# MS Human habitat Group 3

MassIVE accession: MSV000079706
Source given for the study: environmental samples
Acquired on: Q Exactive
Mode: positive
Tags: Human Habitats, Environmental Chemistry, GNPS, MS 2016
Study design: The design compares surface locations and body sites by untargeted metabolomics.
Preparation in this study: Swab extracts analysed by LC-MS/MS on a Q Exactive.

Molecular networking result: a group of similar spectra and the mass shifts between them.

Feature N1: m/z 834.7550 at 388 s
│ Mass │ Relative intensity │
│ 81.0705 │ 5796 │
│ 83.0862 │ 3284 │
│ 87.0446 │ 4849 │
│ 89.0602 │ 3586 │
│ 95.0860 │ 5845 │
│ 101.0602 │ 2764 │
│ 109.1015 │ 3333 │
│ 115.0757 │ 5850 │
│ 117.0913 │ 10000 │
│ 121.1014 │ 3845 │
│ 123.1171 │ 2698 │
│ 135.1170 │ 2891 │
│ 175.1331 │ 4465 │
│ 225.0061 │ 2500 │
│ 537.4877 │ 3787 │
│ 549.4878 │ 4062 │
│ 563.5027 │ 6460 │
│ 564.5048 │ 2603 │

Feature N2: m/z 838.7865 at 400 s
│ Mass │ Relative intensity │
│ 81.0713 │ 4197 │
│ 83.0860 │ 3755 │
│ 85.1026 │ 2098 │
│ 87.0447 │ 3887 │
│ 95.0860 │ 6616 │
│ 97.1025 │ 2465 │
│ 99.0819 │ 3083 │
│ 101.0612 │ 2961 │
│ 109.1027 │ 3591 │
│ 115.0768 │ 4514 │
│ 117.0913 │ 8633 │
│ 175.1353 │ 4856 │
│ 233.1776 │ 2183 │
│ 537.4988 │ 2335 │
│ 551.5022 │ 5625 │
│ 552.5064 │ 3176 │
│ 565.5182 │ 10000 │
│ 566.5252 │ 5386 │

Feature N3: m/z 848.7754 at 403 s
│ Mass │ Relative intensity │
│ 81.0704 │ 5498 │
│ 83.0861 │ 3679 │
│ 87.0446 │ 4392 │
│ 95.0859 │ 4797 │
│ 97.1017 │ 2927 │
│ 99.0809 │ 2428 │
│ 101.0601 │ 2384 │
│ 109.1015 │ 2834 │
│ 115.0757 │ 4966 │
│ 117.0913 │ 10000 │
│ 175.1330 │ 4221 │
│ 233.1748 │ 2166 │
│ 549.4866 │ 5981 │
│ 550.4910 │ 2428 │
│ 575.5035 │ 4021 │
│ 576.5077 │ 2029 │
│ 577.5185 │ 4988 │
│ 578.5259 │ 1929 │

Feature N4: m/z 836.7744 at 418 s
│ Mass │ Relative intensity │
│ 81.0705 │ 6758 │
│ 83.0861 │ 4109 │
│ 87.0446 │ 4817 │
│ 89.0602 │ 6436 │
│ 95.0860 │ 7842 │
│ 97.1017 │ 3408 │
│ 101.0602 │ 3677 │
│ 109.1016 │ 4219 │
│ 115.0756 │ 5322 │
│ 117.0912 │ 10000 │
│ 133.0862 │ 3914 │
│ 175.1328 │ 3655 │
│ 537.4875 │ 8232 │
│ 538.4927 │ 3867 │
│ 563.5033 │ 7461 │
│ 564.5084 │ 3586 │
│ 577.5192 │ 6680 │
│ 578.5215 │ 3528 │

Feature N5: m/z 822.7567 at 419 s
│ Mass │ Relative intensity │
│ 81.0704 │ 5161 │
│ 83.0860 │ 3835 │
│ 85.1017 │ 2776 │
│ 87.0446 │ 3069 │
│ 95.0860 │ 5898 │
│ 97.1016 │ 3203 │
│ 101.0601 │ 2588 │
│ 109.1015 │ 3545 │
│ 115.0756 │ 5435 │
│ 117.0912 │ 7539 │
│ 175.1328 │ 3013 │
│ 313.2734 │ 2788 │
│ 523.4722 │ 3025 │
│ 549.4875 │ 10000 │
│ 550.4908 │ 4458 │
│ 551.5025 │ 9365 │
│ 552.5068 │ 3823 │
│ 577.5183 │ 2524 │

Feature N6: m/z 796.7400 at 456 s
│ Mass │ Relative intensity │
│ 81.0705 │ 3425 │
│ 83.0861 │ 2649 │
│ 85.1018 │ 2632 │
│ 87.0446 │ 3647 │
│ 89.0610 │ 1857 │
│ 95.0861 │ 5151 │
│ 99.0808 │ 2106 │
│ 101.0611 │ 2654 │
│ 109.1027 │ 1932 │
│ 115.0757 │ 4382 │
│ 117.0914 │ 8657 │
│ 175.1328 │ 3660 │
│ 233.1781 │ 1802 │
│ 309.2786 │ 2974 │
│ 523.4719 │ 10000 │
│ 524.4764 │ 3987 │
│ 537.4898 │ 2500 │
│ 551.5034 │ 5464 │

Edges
N5 to N3: +26.0187, +C2H2
N5 to N4: +14.0177, +CH2
N5 to N2: +16.0298, +CH4
N6 to N5: +26.0167, +C2H2
N1 to N3: +14.0204, +CH2

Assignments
N5: Level 3: TG 48:1 | C51H96O6 | [M+NH4]+.
N3: Tentative composition C53H102NO6+.
N4: Peaks explained: 577.5192 C37H69O4+, 563.5033 C36H67O4+, 537.4875 C34H65O4+, 117.0912 C6H13O2+, 95.0860 C7H11+, 81.0705 C6H9+. Lipid: TG 49:1 (C52H98O6, [M+NH4]+).
N2: Main product ions: 565.5182 C36H69O4+, 551.5022 C35H67O4+, 117.0913 C6H13O2+, 95.0860 C7H11+, 87.0447 C4H7O2+, 83.0860 C6H11+. Formula only (level 4): ion C52H104NO6+; adduct uncertain.
N6: Assigned ions: 551.5034 C35H67O4+, 523.4719 C33H63O4+, 175.1328 C9H19O3+, 117.0914 C6H13O2+, 115.0757 C6H11O2+, 95.0861 C7H11+. triacylglycerol; TG 46:0; C49H94O6; [M+NH4]+.
N1: Ion formula C52H100NO6+; adduct and structure open.
